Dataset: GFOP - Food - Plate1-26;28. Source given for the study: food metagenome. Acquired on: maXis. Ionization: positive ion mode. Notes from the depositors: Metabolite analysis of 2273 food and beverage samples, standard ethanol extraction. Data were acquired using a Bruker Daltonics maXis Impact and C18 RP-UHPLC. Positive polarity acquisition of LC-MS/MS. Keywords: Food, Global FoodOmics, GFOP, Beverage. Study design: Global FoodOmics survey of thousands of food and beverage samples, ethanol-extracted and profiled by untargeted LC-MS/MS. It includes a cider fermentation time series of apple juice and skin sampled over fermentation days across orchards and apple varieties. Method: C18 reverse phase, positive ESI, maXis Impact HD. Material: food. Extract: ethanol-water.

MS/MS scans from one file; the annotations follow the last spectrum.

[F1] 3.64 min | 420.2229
strong (>30%): 116.071 [C5H10NO2+] 240.159 [C13H22NO3+] 258.170 [C13H24NO4+]
medium (5-30%): 97.101 [C7H13+] 117.074 125.096 [C8H13O+] 212.164 [C12H22NO2+] 241.162 259.172
weak (<5%): 70.066 149.023 194.155 260.174
[F2] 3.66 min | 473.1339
strong (>30%): 127.040 156.077 [C6H10N3O2+] 205.049 [C11H9O4+] 254.101 311.081 [C12H15N4O4S+] 353.092 473.135 [C18H25N4O9S+ precursor]
medium (5-30%): 92.051 108.044 [C6H6NO+] 121.061 [C3H9N2O3+] 122.061 [C7H8NO+] 134.059 [C8H8NO+] 145.049 [C6H9O4+] 150.057 156.012 [C6H6NO2S+] 157.078 177.054 [C10H9O3+] 206.050 218.023 236.089 252.087 [C12H14NO5+] 255.107 270.098 [C12H16NO6+] 312.084 313.075 314.137 318.063 [C10H14N4O6S+•] 331.082 354.094
weak (<5%): 135.066 236.034 243.065 245.102 [C11H17O6+] 257.079 260.117 437.111
[F3] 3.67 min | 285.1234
strong (>30%): 185.072 [C11H9N2O+] 211.086 [C13H11N2O+] 223.086 [C14H11N2O+] 267.113 [C16H15N2O2+]
medium (5-30%): 167.060 [C11H7N2+] 169.077 [C11H9N2+] 186.072 193.076 [C13H9N2+] 206.082 [C11H12NO3+] 207.093 224.092 225.100 249.102 [C16H13N2O+] 268.116 269.128
weak (<5%): 140.050 144.084 148.077 168.068 170.081 192.065 196.098 208.090 212.091 213.064 213.108 221.105 222.079 239.117 250.104 251.117 270.132 283.107 285.126 [C16H17N2O3+ precursor]
[F4] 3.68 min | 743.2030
strong (>30%): 303.049 [C15H11O7+]
medium (5-30%): 304.053 724.426 725.438
weak (<5%): 133.049 145.048 305.055 442.204 465.107 580.348 726.428
[F5] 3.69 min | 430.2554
strong (>30%): 142.097 [C6H12N3O+] 250.191 [C14H24N3O+] 268.202 [C14H26N3O2+]
medium (5-30%): 124.087 [C6H10N3+] 125.071 [C6H9N2O+] 165.091 [C10H13O2+] 251.195 269.205 430.254 [C20H36N3O7+ precursor]
weak (<5%): 81.045 95.060 107.060 143.101 247.087
[F6] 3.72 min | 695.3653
strong (>30%): 695.365 [C37H51N4O9+ precursor]
medium (5-30%): 222.112 [C12H16NO3+] 293.186 [C16H25N2O3+]
weak (<5%): 165.053 221.128 [C12H17N2O2+] 223.116 236.128 294.189 457.233 [C25H33N2O6+] 458.237 474.257 513.307 514.307 531.318 [C28H43N4O6+] 532.321 677.358 678.347 693.349
[F7] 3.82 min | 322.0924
strong (>30%): 146.060 [C9H8NO+] 184.075 [C12H10NO+] 196.076 [C13H10NO+] 240.065 [C14H10NO3+]
medium (5-30%): 103.054 [C8H7+] 119.049 [C8H7O+] 120.081 [C8H10N+] 131.050 [C9H7O+] 198.055 [C12H8NO2+] 212.071 [C13H10NO2+] 214.086 [C13H12NO2+] 216.066 [C12H10NO3+] 222.056 230.081 [C13H12NO3+] 241.068 258.075 268.061 [C15H10NO4+]
weak (<5%): 85.029 91.055 113.024 132.056 141.070 143.086 147.064 156.081 168.081 [C12H10N+] 174.054 185.079 186.092 188.070 194.061 197.078 213.075 242.072 259.079 286.071
[F8] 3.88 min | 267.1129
strong (>30%): 267.113 [C16H15N2O2+ precursor]
medium (5-30%): 81.046 124.040 [C6H6NO2+] 124.087 125.071 [C6H9N2O+] 142.098 144.081 [C10H10N+] 150.055 [C8H8NO2+] 206.084 [C14H10N2+•] 207.091 [C14H11N2+] 208.100 [C14H12N2+•] 221.107 [C15H13N2+] 249.103 [C16H13N2O+] 250.107 250.192
weak (<5%): 95.061 [C5H7N2+] 107.061 [C6H7N2+] 143.072 145.084 155.062 167.069 168.080 169.076 [C11H9N2+] 180.082 [C13H10N+] 182.084 192.080 [C14H10N+] 193.081 194.095 204.082 209.106 220.100 [C15H12N2+•] 222.093 234.079 [C15H10N2O+•] 235.087 [C15H11N2O+] 236.093 252.089 [C15H12N2O2+•]
[F9] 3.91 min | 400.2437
strong (>30%): 238.192 [C13H24N3O+]
medium (5-30%): 95.061 [C5H7N2+] 112.087 [C5H10N3+] 220.181 [C13H22N3+] 239.194
weak (<5%): 113.090 400.245 [C19H34N3O6+ precursor]
[F10] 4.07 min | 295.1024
strong (>30%): 73.029 [C3H5O2+] 85.029 [C4H5O2+] 97.029 [C5H5O2+] 115.039 [C5H7O3+] 133.049 [C5H9O4+] 249.103
medium (5-30%): 69.035 84.083 98.033 98.977 99.047 102.090 123.117 127.041 143.094 145.051 202.107 206.085
[F11] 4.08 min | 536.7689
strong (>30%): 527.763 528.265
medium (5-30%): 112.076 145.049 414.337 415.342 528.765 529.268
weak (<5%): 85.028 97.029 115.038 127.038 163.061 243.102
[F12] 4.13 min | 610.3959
strong (>30%): 592.385 [C33H54NO8+] 593.388 610.395 [C33H56NO9+ precursor]
medium (5-30%): 255.211 [C19H27+] 435.274 [C25H39O6+] 594.391
weak (<5%): 128.072 156.102 161.133 256.214 273.222 436.277 545.349 574.373 608.378
[F13] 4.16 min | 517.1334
strong (>30%): 163.039 [C9H7O3+]
medium (5-30%): 145.029 [C9H5O2+] 164.041 517.133 [C25H25O12+ precursor]
weak (<5%): 117.037 135.042 153.022 177.054 257.079 291.084 337.050 410.316 514.268 515.276
[F14] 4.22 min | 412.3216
strong (>30%): 161.132 [C12H17+] 273.221 [C19H29O+] 394.310 [C27H40NO+] 412.320 [C27H42NO2+ precursor]
medium (5-30%): 120.081 [C8H10N+] 122.096 [C8H12N+] 147.114 249.109 255.212 274.224 395.315 396.315
weak (<5%): 107.085 109.065 123.102 133.094 135.083 145.102 149.132 159.118 162.135 163.112 173.131 256.213
[F15] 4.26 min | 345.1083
strong (>30%): 281.092 [C16H13N2O3+] 299.101 309.087 [C17H13N2O4+] 327.098 [C17H15N2O5+]
medium (5-30%): 155.060 [C10H7N2+] 182.059 183.055 [C11H7N2O+] 195.057 209.071 [C13H9N2O+] 211.047 213.067 222.079 225.064 227.081 [C13H11N2O2+] 229.060 [C12H9N2O3+] 235.085 237.067 [C14H9N2O2+] 251.080 [C12H13NO5+•] 255.076 [C14H11N2O3+] 263.081 [C16H11N2O2+] 265.059 279.077 [C16H11N2O3+] 282.094 291.078 [C17H11N2O3+] 292.081 300.105 310.092 328.099
weak (<5%): 207.094 221.072 223.087 [C14H11N2O+] 238.072 239.080 252.087 [C12H14NO5+] 253.097 264.084
[F16] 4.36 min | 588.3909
strong (>30%): 140.107 [C8H14NO+] 255.210 [C19H27+] 435.276 [C25H39O6+] 570.380 [C34H52NO6+] 574.372 [C33H52NO7+] 588.390 [C34H54NO7+ precursor]
medium (5-30%): 134.097 [C9H12N+] 136.113 [C9H14N+] 145.049 [C6H9O4+] 147.117 [C11H15+] 159.118 [C12H15+] 161.133 [C12H17+] 256.215 273.223 333.059 558.019 571.382 572.395 575.374 586.051
weak (<5%): 85.028 127.041 128.069 141.106 145.100 149.133 162.137 163.040 164.108 165.093 253.198 408.336 436.283 546.384 547.372 557.342
[F17] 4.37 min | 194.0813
strong (>30%): 108.044 [C6H6NO+] 136.076 [C8H10NO+] 148.076 [C9H10NO+] 166.086 [C9H12NO2+]
medium (5-30%): 80.051 87.044 [C4H7O2+] 105.056 106.066 [C7H8N+] 108.080 [C7H10N+] 118.066 [C8H8N+] 120.082 132.082 133.051 135.045 137.079 138.065 149.081 164.070
weak (<5%): 79.055 91.052 103.055 [C8H7+] 107.073 110.071 117.060 119.069 121.055 123.042 130.066 [C9H8N+] 133.086 134.058 162.056
[F18] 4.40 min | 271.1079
strong (>30%): 225.102 [C14H13N2O+]
medium (5-30%): 130.065 [C9H8N+] 144.080 [C10H10N+] 146.060 [C9H8NO+] 169.076 [C11H9N2+] 170.084 180.081 [C13H10N+] 182.085 197.107 [C13H13N2+] 223.086 [C14H11N2O+] 226.105
weak (<5%): 158.061 [C10H8NO+] 168.081 181.080 183.091 188.070 207.092 208.076 [C14H10NO+]

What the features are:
F1 (420.2229): Likely formula C19H33NO9 ([M+H]+, ion C19H34NO9+). Confidence 0.91.
F2 (473.1339): Likely formula C18H24N4O9S ([M+H]+, ion C18H25N4O9S+). Likely class: Benzene and substituted derivatives. Confidence 0.97.
Chance of each structure for C18H24N4O9S [M+H]+: COc1cc(NS(=O)(=O)c2ccc(NC3OC(CO)C(O)C(O)C3O)cc2)nc(OC)n1 (in silico) (0.18); none of these (0.82)
F3 (285.1234): Likely formula C16H16N2O3 ([M+H]+, ion C16H17N2O3+). Likely class: Harmala alkaloids. Confidence 0.99.
Chance of each structure for C16H16N2O3 [M+H]+: Fusarindole D, O=C(CCC(O)CO)c1nccc2c1[nH]c1ccccc12 (0.18); CC(O)C(O)CC(=O)c1nccc2c1[nH]c1ccccc12 (in silico) (0.13); Fusarindole E, O=C(c1nccc2c1[nH]c1ccccc12)C(O)CCCO (0.06); none of these (0.63)
F4 (743.2030): Composition C32H39O20+; not identified further. Likely class: Flavonoids. Confidence 1.00.
F5 (430.2554): Likely formula C20H35N3O7 ([M+H]+, ion C20H36N3O7+). Likely class: Fatty Acyls.
Chance of each structure for C20H35N3O7 [M+H]+: CCCCCCCC(=O)NC(COC1OC(CO)C(O)C(O)C1O)Cc1cnc[nH]1 (in silico) (0.22); none of these (0.78)
F6 (695.3653): Likely formula C37H50N4O9 ([M+H]+, ion C37H51N4O9+). Likely class: Phenols.
Chance of each structure for C37H50N4O9 [M+H]+: NCCCN(CCCCN(CCCNC(=O)CCc1ccc(O)c(O)c1)C(=O)CCc1ccc(O)c(O)c1)C(=O)CCc1ccc(O)c(O)c1 (0.19); O=C(CCc1ccc(O)c(O)c1)NCCCNCCCCN(CCCNC(=O)CCc1ccc(O)c(O)c1)C(=O)CCc1ccc(O)c(O)c1 (in silico) (0.19); none of these (0.62)
F7 (322.0924): Formula only (level 4): ion C15H16NO7+; adduct uncertain.
F8 (267.1129): Composition C16H15N2O2+; not identified further. Confidence 0.99.
F9 (400.2437): Likely formula C19H33N3O6 ([M+H]+, ion C19H34N3O6+).
Chance of each structure for C19H33N3O6 [M+H]+: CCCCCCCC(=O)NCCc1cncn1C1OC(CO)C(O)C(O)C1O (in silico) (0.18); none of these (0.82)
F10 (295.1024): Composition C11H19O9+; not identified further. Confidence 1.00.
F11 (536.7689): No annotation.
F12 (610.3959): Likely formula C33H55NO9 ([M+H]+, ion C33H56NO9+).
Chance of each structure for C33H55NO9 [M+H]+: CC1C2C(CC3C4CCC5CC(OC6OC(CO)C(O)C(O)C6O)CCC5(C)C4CCC32C)OC12NCC(CO)CC2O (in silico) (0.18); none of these (0.82)
F13 (517.1334): C25H24O12, seen as [M+H]+. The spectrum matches 3,4-di-O-caffeoylquinic acid, O=C(C=Cc1ccc(O)c(O)c1)OC1CC(O)(C(=O)O)CC(O)C1OC(=O)C=Cc1ccc(O)c(O)c1 (MSI level 2). The isomer Cynarin (O=C(C=Cc1ccc(O)c(O)c1)OC1CC(OC(=O)C=Cc2ccc(O)c(O)c2)(C(=O)O)CC(O)C1O) fits about as well.
F14 (412.3216): Composition C27H42NO2+; not identified further. Confidence 1.00.
F15 (345.1083): Likely formula C17H16N2O6 ([M+H]+, ion C17H17N2O6+). Likely class: Harmala alkaloids. Confidence 0.99.
F16 (588.3909): Ion formula probably C34H54NO7+.
F17 (194.0813): Composition C10H12NO3+; not identified further. Confidence 0.99.
F18 (271.1079): Likely formula C15H14N2O3 ([M+H]+, ion C15H15N2O3+). Likely class: Indoles and derivatives.
Chance of each structure for C15H14N2O3 [M+H]+: Cuscutamine, O=C(O)C1Cc2c([nH]c3ccccc23)C2CCC(=O)N12 (0.33); O=C(O)C1c2[nH]c3ccccc3c2C2CCCN1C2=O (0.06); none of these (0.61)
